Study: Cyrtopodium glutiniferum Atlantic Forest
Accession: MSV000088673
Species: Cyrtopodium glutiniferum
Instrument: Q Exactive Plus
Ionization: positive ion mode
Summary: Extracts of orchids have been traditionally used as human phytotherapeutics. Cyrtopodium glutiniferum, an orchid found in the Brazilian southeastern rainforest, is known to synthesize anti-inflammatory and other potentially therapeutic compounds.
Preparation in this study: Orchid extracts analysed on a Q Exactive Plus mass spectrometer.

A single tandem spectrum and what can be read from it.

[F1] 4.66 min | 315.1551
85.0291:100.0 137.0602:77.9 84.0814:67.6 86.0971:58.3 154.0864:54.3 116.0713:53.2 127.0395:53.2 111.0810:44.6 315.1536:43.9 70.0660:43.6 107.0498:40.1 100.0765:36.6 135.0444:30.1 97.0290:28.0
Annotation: Tentative composition C14H23N2O6+. Estimated probability 0.83.
Peak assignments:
- 70.0660 C4H8N+
- 84.0814 C5H10N+
- 85.0291 C4H5O2+
- 86.0971 C5H12N+
- 97.0290 C5H5O2+
- 100.0765 C5H10NO+
- 107.0498 C7H7O+
- 111.0810 C7H11O+
- 116.0713 C5H10NO2+
- 127.0395 C6H7O3+
- 135.0444 C8H7O2+
- 137.0602 C8H9O2+
- 154.0864 C8H12NO2+
- 315.1536 C14H23N2O6+ (precursor)
